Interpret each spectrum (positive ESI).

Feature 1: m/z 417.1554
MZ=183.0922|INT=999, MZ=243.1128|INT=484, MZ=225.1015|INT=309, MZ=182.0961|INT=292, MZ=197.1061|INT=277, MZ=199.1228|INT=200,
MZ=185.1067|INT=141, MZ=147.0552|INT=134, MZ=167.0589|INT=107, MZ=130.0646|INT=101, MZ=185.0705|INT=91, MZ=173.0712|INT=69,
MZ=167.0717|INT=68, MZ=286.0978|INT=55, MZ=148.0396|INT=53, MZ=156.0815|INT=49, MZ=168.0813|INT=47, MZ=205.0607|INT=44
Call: The ion is C23H21N4O4+. Confidence 1.00. tR 5.2 min.
Structure candidates, most likely first: Tryptoquivaline Q, CC1(C)NC2N(C1=O)c1ccccc1C2(O)CC(C(=O)O)n1cnc2ccccc2c1=O as [M+H-H2O]+ 30%; Tryptoquivaline U, CC1(C)NC2N(C1=O)c1ccccc1C21CC(n2cnc3ccccc3c2=O)C(=O)O1 as [M+H]+ 10%; CCC1NC2N(C1=O)c1ccccc1C21CC(n2cnc3ccccc3c2=O)C(=O)O1 as [M+H]+ (in silico) 4%; something else 56%
Peak formulas, by exact mass: 130.0646: C9H8N+; 147.0552: C8H7N2O+; 148.0396: C8H6NO2+; 156.0815: C11H10N+; 168.0813: C12H10N+; 173.0712: C10H9N2O+; 182.0961: C13H12N+; 183.0922: C12H11N2+; 185.0705: C11H9N2O+; 185.1067: C12H13N2+; 197.1061: C13H13N2+; 199.1228: C13H15N2+; 205.0607: C10H9N2O3+; 225.1015: C14H13N2O+; 243.1128: C14H15N2O2+; 286.0978: C18H12N3O+

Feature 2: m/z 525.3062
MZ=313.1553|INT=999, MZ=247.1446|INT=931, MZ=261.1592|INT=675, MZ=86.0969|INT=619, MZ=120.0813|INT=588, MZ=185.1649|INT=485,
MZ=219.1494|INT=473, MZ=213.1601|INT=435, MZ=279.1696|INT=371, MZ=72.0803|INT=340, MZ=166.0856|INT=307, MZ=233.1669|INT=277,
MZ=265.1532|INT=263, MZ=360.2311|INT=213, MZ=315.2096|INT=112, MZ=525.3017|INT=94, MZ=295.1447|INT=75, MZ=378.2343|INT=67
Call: Ion C29H41N4O5+, likely [M+H]+ of C29H40N4O5; structure open. Confidence 0.96. tR 5.3 min.
Peak formulas, by exact mass: 72.0803: C4H10N+; 86.0969: C5H12N+; 120.0813: C8H10N+; 166.0856: C9H12NO2+; 185.1649: C10H21N2O+; 213.1601: C11H21N2O2+; 219.1494: C13H19N2O+; 247.1446: C14H19N2O2+; 261.1592: C15H21N2O2+; 265.1532: C14H21N2O3+; 279.1696: C15H23N2O3+; 295.1447: C18H19N2O2+; 313.1553: C18H21N2O3+; 315.2096: C24H27+; 360.2311: C25H30NO+; 525.3017: C29H41N4O5+ precursor

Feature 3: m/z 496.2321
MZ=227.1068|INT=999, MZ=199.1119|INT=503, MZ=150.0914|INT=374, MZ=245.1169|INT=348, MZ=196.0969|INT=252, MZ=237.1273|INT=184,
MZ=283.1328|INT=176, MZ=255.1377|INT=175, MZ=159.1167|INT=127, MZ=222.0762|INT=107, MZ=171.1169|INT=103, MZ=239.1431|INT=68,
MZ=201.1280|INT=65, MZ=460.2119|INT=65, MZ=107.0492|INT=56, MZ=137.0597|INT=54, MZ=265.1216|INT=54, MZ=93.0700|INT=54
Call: Tentative composition C28H34NO7+. Confidence 0.76. tR 5.3 min.
Peak formulas, by exact mass: 93.0700: C7H9+; 107.0492: C7H7O+; 137.0597: C8H9O2+; 150.0914: C9H12NO+; 159.1167: C12H15+; 171.1169: C13H15+; 196.0969: C10H14NO3+; 199.1119: C14H15O+; 201.1280: C14H17O+; 222.0762: C11H12NO4+; 227.1068: C15H15O2+; 237.1273: C17H17O+; 239.1431: C17H19O+; 245.1169: C15H17O3+; 255.1377: C17H19O2+; 265.1216: C18H17O2+; 283.1328: C18H19O3+; 460.2119: C28H30NO5+

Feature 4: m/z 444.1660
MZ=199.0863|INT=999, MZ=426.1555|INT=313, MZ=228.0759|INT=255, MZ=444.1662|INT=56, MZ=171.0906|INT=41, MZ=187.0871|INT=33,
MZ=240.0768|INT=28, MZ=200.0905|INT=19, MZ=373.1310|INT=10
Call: The ion is C24H22N5O4+. Confidence 1.00. tR 5.3 min.
Peak formulas, by exact mass: 171.0906: C11H11N2+; 199.0863: C12H11N2O+; 228.0759: C12H10N3O2+; 426.1555: C24H20N5O3+; 444.1662: C24H22N5O4+ precursor

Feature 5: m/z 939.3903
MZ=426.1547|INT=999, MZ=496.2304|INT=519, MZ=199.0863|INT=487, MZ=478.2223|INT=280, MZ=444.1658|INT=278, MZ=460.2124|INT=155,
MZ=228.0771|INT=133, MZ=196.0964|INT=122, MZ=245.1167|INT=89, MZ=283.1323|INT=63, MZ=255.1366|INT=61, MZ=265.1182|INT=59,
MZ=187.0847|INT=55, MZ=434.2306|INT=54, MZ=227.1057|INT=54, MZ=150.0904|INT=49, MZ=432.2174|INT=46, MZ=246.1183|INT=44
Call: No confident match or formula. tR 5.3 min.

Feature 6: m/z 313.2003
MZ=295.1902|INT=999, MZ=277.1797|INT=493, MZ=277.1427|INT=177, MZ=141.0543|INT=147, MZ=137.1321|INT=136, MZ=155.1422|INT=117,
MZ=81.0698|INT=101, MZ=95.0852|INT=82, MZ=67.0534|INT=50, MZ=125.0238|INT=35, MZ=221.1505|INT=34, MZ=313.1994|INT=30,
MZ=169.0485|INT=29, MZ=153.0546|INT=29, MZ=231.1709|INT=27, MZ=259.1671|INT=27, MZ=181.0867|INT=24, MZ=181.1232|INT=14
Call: Ion C17H29O5+, likely [M+H]+ of C17H28O5; structure open. Confidence 0.97. tR 5.4 min.
Structure candidates for C17H28O5 [M+H]+, most likely first: CCCCCCCC(O)CC(O)Cc1cc(O)c(C)c(=O)o1 18%; something else 82%
Peak formulas, by exact mass: 67.0534: C5H7+; 81.0698: C6H9+; 95.0852: C7H11+; 137.1321: C10H17+; 141.0543: C7H9O3+; 155.1422: C10H19O+; 277.1797: C17H25O3+; 295.1902: C17H27O4+; 313.1994: C17H29O5+ precursor

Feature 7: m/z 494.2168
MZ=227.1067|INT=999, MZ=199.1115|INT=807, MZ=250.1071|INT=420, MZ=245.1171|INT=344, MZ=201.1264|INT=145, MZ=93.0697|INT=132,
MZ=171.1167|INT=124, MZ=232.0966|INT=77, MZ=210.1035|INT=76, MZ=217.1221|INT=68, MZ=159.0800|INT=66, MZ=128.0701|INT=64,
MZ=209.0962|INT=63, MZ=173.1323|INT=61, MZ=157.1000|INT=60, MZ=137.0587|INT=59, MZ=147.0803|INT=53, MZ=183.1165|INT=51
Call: The ion is C28H32NO7+. Confidence 0.91. tR 5.4 min.
Peak formulas, by exact mass: 93.0697: C7H9+; 128.0701: C6H10NO2+; 137.0587: C8H9O2+; 147.0803: C10H11O+; 157.1000: C12H13+; 159.0800: C11H11O+; 171.1167: C13H15+; 173.1323: C13H17+; 183.1165: C14H15+; 199.1115: C14H15O+; 201.1264: C14H17O+; 209.0962: C15H13O+; 217.1221: C14H17O2+; 227.1067: C15H15O2+; 232.0966: C13H14NO3+; 245.1171: C15H17O3+; 250.1071: C13H16NO4+

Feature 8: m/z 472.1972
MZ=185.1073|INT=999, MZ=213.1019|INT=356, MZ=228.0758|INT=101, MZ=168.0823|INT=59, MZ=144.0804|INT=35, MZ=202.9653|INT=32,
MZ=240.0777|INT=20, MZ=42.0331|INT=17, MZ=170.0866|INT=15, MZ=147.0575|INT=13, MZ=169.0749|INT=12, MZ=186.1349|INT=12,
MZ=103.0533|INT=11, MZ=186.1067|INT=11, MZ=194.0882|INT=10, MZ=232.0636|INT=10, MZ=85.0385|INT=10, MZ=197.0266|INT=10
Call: The ion is C26H26N5O4+. Confidence 0.98. tR 5.5 min.
Peak formulas, by exact mass: 185.1073: C12H13N2+; 213.1019: C13H13N2O+; 228.0758: C12H10N3O2+

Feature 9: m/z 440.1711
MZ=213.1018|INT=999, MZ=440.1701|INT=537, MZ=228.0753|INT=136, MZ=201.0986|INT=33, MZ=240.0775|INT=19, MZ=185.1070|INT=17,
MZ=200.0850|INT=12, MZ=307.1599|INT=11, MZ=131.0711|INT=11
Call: The ion is C25H22N5O3+. Confidence 0.98. tR 5.5 min.
Peak formulas, by exact mass: 213.1018: C13H13N2O+; 440.1701: C25H22N5O3+ precursor

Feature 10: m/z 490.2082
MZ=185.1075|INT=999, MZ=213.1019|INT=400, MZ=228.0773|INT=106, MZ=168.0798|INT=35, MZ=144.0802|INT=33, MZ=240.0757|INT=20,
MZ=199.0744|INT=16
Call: The ion is C26H28N5O5+. Likely class: Diazanaphthalenes. Confidence 1.00. tR 5.6 min.
Peak formulas, by exact mass: 185.1075: C12H13N2+; 213.1019: C13H13N2O+; 228.0773: C12H10N3O2+

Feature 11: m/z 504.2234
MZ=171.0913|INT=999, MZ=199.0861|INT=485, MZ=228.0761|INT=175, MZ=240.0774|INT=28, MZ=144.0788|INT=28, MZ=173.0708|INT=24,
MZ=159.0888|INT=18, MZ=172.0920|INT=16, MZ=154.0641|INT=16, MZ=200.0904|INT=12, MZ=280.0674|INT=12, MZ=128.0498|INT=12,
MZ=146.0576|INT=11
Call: The ion is C27H30N5O5+. Confidence 0.98. tR 5.7 min.
Peak formulas, by exact mass: 171.0913: C11H11N2+; 199.0861: C12H11N2O+; 228.0761: C12H10N3O2+

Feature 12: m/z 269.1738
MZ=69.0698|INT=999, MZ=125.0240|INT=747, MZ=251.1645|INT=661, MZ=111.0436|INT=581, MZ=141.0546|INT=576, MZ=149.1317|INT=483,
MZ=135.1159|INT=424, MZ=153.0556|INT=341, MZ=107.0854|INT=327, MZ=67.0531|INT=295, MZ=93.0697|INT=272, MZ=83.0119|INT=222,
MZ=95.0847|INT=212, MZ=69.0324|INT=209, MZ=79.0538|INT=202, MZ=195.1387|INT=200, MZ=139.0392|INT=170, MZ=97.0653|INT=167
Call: Ion C15H25O4+, likely [M+H]+ of C15H24O4; structure open. Confidence 0.96. tR 5.7 min.
Structure candidates for C15H24O4 [M+H]+, most likely first: CCCCCCCC(O)Cc1cc(O)c(C)c(=O)o1 (in silico) 9%; 4-hydroxy-6-(7-hydroxy-7-methyloctyl)-3-methylpyran-2-one, Cc1c(O)cc(CCCCCCC(C)(C)O)oc1=O 4%; something else 87%
Peak formulas, by exact mass: 69.0324: C4H5O+; 69.0698: C5H9+; 79.0538: C6H7+; 83.0119: C4H3O2+; 93.0697: C7H9+; 95.0847: C7H11+; 97.0653: C6H9O+; 107.0854: C8H11+; 111.0436: C6H7O2+; 125.0240: C6H5O3+; 135.1159: C10H15+; 139.0392: C7H7O3+; 141.0546: C7H9O3+; 149.1317: C11H17+; 195.1387: C12H19O2+; 251.1645: C15H23O3+

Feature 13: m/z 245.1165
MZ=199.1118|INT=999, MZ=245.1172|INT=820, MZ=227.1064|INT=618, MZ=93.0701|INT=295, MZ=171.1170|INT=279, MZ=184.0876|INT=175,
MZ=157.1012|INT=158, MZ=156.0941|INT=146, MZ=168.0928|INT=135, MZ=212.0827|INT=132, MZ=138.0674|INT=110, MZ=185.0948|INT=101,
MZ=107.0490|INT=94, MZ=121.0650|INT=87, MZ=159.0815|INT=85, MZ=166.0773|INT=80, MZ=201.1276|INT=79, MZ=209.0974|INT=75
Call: The ion is C15H17O3+. Confidence 1.00. tR 5.8 min.
Peak formulas, by exact mass: 93.0701: C7H9+; 107.0490: C7H7O+; 121.0650: C8H9O+; 138.0674: C8H10O2+•; 157.1012: C12H13+; 168.0928: C13H12+•; 171.1170: C13H15+; 184.0876: C13H12O+•; 199.1118: C14H15O+; 201.1276: C14H17O+; 212.0827: C14H12O2+•; 227.1064: C15H15O2+; 245.1172: C15H17O3+ precursor

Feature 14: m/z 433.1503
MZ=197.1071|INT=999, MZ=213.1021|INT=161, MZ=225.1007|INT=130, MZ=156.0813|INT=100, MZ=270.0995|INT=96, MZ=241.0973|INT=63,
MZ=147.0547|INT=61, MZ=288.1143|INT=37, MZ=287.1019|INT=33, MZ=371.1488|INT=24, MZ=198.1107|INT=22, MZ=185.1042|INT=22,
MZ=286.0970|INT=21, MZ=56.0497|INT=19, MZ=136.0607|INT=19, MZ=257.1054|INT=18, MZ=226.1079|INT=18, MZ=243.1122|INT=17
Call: The ion is C23H21N4O5+. Likely class: Carboxylic acids and derivatives. Confidence 1.00. tR 5.9 min.
Peak formulas, by exact mass: 147.0547: C8H7N2O+; 156.0813: C11H10N+; 197.1071: C13H13N2+; 213.1021: C13H13N2O+; 241.0973: C14H13N2O2+

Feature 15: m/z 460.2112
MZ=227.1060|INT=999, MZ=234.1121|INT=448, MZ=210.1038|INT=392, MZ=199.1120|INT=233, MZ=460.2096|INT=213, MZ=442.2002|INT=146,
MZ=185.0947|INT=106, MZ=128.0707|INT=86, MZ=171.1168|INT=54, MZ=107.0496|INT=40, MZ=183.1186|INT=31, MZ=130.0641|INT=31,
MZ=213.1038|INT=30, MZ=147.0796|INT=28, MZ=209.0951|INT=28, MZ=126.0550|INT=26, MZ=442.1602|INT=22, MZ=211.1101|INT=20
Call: The ion is C28H30NO5+. Confidence 0.96. tR 6.0 min.
Peak formulas, by exact mass: 128.0707: C6H10NO2+; 171.1168: C13H15+; 199.1120: C14H15O+; 210.1038: C15H14O+•; 227.1060: C15H15O2+; 234.1121: C13H16NO3+; 442.2002: C28H28NO4+; 460.2096: C28H30NO5+ precursor

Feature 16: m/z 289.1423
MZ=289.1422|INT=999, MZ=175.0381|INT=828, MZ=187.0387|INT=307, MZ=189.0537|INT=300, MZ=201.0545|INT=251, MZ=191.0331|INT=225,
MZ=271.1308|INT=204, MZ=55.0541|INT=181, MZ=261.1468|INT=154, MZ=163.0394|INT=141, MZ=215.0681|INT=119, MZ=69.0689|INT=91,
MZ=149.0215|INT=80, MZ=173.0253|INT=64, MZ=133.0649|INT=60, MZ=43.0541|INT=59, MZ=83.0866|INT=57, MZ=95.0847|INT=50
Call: The ion is C17H21O4+. Confidence 0.99. tR 6.0 min.
Peak formulas, by exact mass: 43.0541: C3H7+; 55.0541: C4H7+; 69.0689: C5H9+; 95.0847: C7H11+; 133.0649: C9H9O+; 163.0394: C9H7O3+; 175.0381: C10H7O3+; 187.0387: C11H7O3+; 189.0537: C11H9O3+; 191.0331: C10H7O4+; 201.0545: C12H9O3+; 289.1422: C17H21O4+ precursor

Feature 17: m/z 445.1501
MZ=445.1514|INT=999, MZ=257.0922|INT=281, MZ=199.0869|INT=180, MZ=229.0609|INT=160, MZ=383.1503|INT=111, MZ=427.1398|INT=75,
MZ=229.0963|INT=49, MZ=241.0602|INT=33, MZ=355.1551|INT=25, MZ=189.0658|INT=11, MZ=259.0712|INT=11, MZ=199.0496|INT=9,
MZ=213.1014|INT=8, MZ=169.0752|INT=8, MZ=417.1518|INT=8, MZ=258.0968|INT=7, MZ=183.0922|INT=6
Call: The ion is C24H21N4O5+. Confidence 0.98. tR 6.1 min.
Peak formulas, by exact mass: 199.0869: C12H11N2O+; 229.0609: C12H9N2O3+; 229.0963: C13H13N2O2+; 241.0602: C13H9N2O3+; 257.0922: C14H13N2O3+; 355.1551: C22H19N4O+; 383.1503: C23H19N4O2+; 427.1398: C24H19N4O4+; 445.1514: C24H21N4O5+ precursor

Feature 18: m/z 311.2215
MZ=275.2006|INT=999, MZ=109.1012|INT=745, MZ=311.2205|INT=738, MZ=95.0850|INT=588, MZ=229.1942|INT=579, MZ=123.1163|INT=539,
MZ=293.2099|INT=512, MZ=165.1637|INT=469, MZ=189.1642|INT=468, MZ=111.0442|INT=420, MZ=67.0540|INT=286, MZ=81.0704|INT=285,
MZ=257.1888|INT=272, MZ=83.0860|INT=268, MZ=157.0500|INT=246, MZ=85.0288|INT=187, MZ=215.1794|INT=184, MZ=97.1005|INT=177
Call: The ion is C18H31O4+. Confidence 1.00. tR 6.1 min.
Peak formulas, by exact mass: 67.0540: C5H7+; 81.0704: C6H9+; 83.0860: C6H11+; 85.0288: C4H5O2+; 95.0850: C7H11+; 97.1005: C7H13+; 109.1012: C8H13+; 111.0442: C6H7O2+; 123.1163: C9H15+; 157.0500: C7H9O4+; 165.1637: C12H21+; 189.1642: C14H21+; 215.1794: C16H23+; 229.1942: C17H25+; 257.1888: C18H25O+; 275.2006: C18H27O2+; 293.2099: C18H29O3+; 311.2205: C18H31O4+ precursor

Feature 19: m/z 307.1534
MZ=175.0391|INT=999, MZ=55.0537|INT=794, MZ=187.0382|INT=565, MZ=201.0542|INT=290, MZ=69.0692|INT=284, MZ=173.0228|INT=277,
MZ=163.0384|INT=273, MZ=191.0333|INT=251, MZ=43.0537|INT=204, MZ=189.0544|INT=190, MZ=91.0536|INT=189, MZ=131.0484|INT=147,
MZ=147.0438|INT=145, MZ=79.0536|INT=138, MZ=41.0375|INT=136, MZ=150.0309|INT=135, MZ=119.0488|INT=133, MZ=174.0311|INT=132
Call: Ion C17H23O5+, likely [M+H]+ of C17H22O5; structure open. Confidence 0.93. tR 6.1 min.
Structure candidates for C17H22O5 [M+H]+, most likely first: CCCCCCCC1CC2=CC(=O)C(C(=O)O)=C(O)C2=CO1 15%; something else 85%
Peak formulas, by exact mass: 43.0537: C3H7+; 55.0537: C4H7+; 69.0692: C5H9+; 79.0536: C6H7+; 91.0536: C7H7+; 119.0488: C8H7O+; 131.0484: C9H7O+; 147.0438: C9H7O2+; 150.0309: C8H6O3+•; 163.0384: C9H7O3+; 174.0311: C10H6O3+•; 175.0391: C10H7O3+; 189.0544: C11H9O3+; 191.0333: C10H7O4+

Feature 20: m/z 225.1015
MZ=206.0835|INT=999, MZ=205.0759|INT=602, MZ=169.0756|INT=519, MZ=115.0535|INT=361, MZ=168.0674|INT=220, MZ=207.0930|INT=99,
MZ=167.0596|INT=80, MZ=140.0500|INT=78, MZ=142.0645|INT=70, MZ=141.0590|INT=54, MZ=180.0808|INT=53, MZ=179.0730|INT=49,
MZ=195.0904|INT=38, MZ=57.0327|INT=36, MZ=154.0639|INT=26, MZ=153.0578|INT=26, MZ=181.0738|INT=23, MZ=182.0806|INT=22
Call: The ion is C14H13N2O+. Possibly formed in the source. Confidence 1.00. tR 6.3 min.
Peak formulas, by exact mass: 115.0535: C9H7+; 140.0500: C10H6N+; 142.0645: C10H8N+; 167.0596: C11H7N2+; 168.0674: C11H8N2+•; 169.0756: C11H9N2+; 180.0808: C13H10N+; 206.0835: C14H10N2+•

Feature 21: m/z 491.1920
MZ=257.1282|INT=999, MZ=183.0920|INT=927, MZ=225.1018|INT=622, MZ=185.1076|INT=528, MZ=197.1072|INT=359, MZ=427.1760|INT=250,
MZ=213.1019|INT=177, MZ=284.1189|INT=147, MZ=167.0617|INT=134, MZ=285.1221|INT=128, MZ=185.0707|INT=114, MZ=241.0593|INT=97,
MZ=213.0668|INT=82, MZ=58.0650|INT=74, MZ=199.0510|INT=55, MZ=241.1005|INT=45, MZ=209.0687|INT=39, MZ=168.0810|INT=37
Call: Ion C26H27N4O6+, likely [M+H]+ of C26H26N4O6; structure open. Confidence 0.99. tR 6.3 min.
Peak formulas, by exact mass: 58.0650: C3H8N+; 183.0920: C12H11N2+; 185.0707: C11H9N2O+; 185.1076: C12H13N2+; 197.1072: C13H13N2+; 213.1019: C13H13N2O+; 225.1018: C14H13N2O+; 241.0593: C13H9N2O3+; 241.1005: C19H13+; 257.1282: C15H17N2O2+; 285.1221: C16H17N2O3+; 427.1760: C25H23N4O3+

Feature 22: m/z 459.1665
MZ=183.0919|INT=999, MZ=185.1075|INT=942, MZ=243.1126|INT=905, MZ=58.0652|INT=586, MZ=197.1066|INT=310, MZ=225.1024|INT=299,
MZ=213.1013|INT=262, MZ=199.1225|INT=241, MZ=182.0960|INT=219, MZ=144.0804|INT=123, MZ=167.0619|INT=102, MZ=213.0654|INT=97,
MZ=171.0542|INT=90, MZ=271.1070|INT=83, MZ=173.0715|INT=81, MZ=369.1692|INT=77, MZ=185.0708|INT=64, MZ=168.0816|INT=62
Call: Ion C25H23N4O5+, likely [M+H]+ of C25H22N4O5; structure open. Confidence 0.73. tR 6.5 min.
Structure candidates, most likely first: CC(=O)c1nc2ccccc2c(=O)n1C1CC2(OC1=O)c1ccccc1N1C(=O)C(C)(C)NC12 as [M+H]+ 15%; CC(=O)N1C2N(C(=O)C1(C)C)c1ccccc1C21CC(n2cnc3ccccc3c2=O)C(=O)O1 as [M+H]+ (in silico) 5%; CC(=O)c1nc2ccccc2c(=O)n1C(CC1(O)c2ccccc2N2C(=O)C(C)(C)NC21)C(=O)O as [M+H-H2O]+ 4%; something else 76%
Peak formulas, by exact mass: 58.0652: C3H8N+; 144.0804: C10H10N+; 171.0542: C10H7N2O+; 173.0715: C10H9N2O+; 182.0960: C13H12N+; 183.0919: C12H11N2+; 185.0708: C11H9N2O+; 185.1075: C12H13N2+; 197.1066: C13H13N2+; 199.1225: C13H15N2+; 213.0654: C12H9N2O2+; 213.1013: C13H13N2O+; 225.1024: C14H13N2O+; 243.1126: C14H15N2O2+; 271.1070: C15H15N2O3+; 369.1692: C23H21N4O+

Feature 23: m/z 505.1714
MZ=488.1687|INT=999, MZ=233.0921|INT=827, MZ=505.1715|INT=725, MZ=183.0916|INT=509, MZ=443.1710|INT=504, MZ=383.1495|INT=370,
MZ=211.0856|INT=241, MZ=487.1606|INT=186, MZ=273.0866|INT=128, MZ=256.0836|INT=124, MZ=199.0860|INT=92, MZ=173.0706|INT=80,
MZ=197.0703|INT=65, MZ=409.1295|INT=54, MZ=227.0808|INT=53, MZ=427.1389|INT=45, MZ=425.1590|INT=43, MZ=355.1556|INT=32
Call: Ion C26H25N4O7+, likely [M+H]+ of C26H24N4O7; structure open. Confidence 0.96. tR 6.5 min.
Structure candidates for C26H24N4O7 [M+H]+, most likely first: Tryptoquialanine B, CC(=O)OC(C)c1nc2ccccc2c(=O)n1C1CC2(OC1=O)c1ccccc1N1C(=O)C(C)N(O)C12 18%; something else 82%
Peak formulas, by exact mass: 173.0706: C10H9N2O+; 183.0916: C12H11N2+; 197.0703: C12H9N2O+; 199.0860: C12H11N2O+; 211.0856: C13H11N2O+; 227.0808: C13H11N2O2+; 233.0921: C12H13N2O3+; 256.0836: C14H12N2O3+•; 273.0866: C14H13N2O4+; 409.1295: C24H17N4O3+; 427.1389: C24H19N4O4+; 443.1710: C25H23N4O4+; 487.1606: C26H23N4O6+; 488.1687: C26H24N4O6+•; 505.1715: C26H25N4O7+ precursor

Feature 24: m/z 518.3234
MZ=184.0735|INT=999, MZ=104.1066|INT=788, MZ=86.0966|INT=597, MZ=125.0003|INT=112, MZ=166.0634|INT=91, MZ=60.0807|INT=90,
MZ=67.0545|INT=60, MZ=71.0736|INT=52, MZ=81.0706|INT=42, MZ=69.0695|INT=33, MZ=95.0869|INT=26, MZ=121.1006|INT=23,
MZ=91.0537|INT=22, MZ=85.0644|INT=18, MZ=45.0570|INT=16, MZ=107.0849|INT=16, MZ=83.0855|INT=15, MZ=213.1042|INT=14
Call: Lipid: LPC 18:3 (C26H48NO7P, [M+H]+). Double-bond position and branching are not determined. tR 6.6 min.
Peak formulas, by exact mass: 60.0807: C3H10N+; 67.0545: C5H7+; 81.0706: C6H9+; 86.0966: C5H12N+; 104.1066: C5H14NO+; 125.0003: C2H6O4P+; 166.0634: C5H13NO3P+; 184.0735: C5H15NO4P+

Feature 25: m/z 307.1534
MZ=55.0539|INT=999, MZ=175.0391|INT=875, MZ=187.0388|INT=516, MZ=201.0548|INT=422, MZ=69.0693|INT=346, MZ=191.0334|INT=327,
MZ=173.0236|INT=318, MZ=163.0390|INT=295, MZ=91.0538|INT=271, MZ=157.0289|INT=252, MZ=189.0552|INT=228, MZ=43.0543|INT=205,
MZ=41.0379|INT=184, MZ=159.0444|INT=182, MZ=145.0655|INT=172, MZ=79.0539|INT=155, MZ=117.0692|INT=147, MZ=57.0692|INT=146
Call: Ion C17H23O5+, likely [M+H]+ of C17H22O5; structure open. Confidence 0.93. tR 6.6 min.
Structure candidates for C17H22O5 [M+H]+, most likely first: CCCCCCCC1CC2=CC(=O)C(C(=O)O)=C(O)C2=CO1 15%; something else 85%
Peak formulas, by exact mass: 41.0379: C3H5+; 43.0543: C3H7+; 55.0539: C4H7+; 57.0692: C4H9+; 69.0693: C5H9+; 79.0539: C6H7+; 91.0538: C7H7+; 117.0692: C9H9+; 145.0655: C10H9O+; 159.0444: C10H7O2+; 163.0390: C9H7O3+; 175.0391: C10H7O3+; 189.0552: C11H9O3+; 191.0334: C10H7O4+

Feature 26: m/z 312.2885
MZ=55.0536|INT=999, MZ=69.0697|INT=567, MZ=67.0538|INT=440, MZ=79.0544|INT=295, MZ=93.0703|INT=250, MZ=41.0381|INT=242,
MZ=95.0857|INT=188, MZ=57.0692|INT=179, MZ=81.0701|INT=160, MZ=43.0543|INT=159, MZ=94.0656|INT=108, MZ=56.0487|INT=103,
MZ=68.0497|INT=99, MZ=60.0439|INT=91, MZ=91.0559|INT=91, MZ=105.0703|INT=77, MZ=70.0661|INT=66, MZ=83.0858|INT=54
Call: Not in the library, but it fragments like SPB 18:1;O2 offset by +12.0000 = +C. That gives C19H37NO2 ([M+H]+). Treat the relationship as a lead only. tR 6.7 min.
Peak formulas, by exact mass: 41.0381: C3H5+; 43.0543: C3H7+; 55.0536: C4H7+; 56.0487: C3H6N+; 57.0692: C4H9+; 60.0439: C2H6NO+; 67.0538: C5H7+; 68.0497: C4H6N+; 69.0697: C5H9+; 79.0544: C6H7+; 81.0701: C6H9+; 83.0858: C6H11+; 93.0703: C7H9+; 94.0656: C6H8N+; 95.0857: C7H11+; 105.0703: C8H9+

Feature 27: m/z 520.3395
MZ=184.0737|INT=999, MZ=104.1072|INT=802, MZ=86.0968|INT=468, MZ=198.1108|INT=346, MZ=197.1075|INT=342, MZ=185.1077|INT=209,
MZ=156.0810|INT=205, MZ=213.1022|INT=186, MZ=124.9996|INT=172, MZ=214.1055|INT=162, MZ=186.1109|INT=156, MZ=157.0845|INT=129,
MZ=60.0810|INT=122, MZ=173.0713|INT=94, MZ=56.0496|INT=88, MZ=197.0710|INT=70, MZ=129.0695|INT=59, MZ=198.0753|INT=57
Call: Fragments are those of a lysophosphatidylcholine. Mass fits LPC 18:2, C26H50NO7P, as [M+H]+. Double-bond position and branching are not determined. tR 6.9 min.
Peak formulas, by exact mass: 56.0496: C3H6N+; 60.0810: C3H10N+; 86.0968: C5H12N+; 104.1072: C5H14NO+; 124.9996: C2H6O4P+; 129.0695: C10H9+; 156.0810: C11H10N+; 184.0737: C5H15NO4P+; 198.0753: C9H12NO4+

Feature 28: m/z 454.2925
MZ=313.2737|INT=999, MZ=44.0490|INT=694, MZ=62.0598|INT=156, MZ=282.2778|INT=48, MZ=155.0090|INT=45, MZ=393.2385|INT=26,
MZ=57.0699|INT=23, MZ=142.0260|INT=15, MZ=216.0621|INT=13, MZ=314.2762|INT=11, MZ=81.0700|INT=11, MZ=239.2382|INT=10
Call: Fragments are those of a lysophosphatidylethanolamine. Mass fits LPE 16:0, C21H44NO7P, as [M+H]+. tR 7.0 min.
Peak formulas, by exact mass: 44.0490: C2H6N+; 62.0598: C2H8NO+; 282.2778: C18H36NO+; 313.2737: C19H37O3+

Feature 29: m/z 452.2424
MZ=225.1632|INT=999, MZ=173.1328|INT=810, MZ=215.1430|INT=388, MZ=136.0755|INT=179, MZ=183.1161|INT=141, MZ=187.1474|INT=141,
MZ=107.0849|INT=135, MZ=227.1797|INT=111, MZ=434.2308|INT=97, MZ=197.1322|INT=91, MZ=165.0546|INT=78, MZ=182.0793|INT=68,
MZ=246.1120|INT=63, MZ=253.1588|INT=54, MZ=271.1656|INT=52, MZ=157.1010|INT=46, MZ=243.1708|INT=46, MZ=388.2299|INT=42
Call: The ion is C27H34NO5+. Confidence 0.94. tR 7.1 min.
Structure candidates for C27H33NO5 [M+H]+, most likely first: CC=C(C)C=C(C)C=CC=C(C)C=CC(=O)C(C)C(=O)NC(Cc1ccc(O)cc1)C(=O)O 13%; something else 87%
Peak formulas, by exact mass: 107.0849: C8H11+; 136.0755: C8H10NO+; 157.1010: C12H13+; 165.0546: C9H9O3+; 173.1328: C13H17+; 183.1161: C14H15+; 187.1474: C14H19+; 197.1322: C15H17+; 215.1430: C15H19O+; 225.1632: C17H21+; 227.1797: C17H23+; 246.1120: C14H16NO3+; 253.1588: C18H21O+; 434.2308: C27H32NO4+

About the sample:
Species: Penicillium atrosanguineum
Instrument: 6545 Q-TOF LC/MS
Preparation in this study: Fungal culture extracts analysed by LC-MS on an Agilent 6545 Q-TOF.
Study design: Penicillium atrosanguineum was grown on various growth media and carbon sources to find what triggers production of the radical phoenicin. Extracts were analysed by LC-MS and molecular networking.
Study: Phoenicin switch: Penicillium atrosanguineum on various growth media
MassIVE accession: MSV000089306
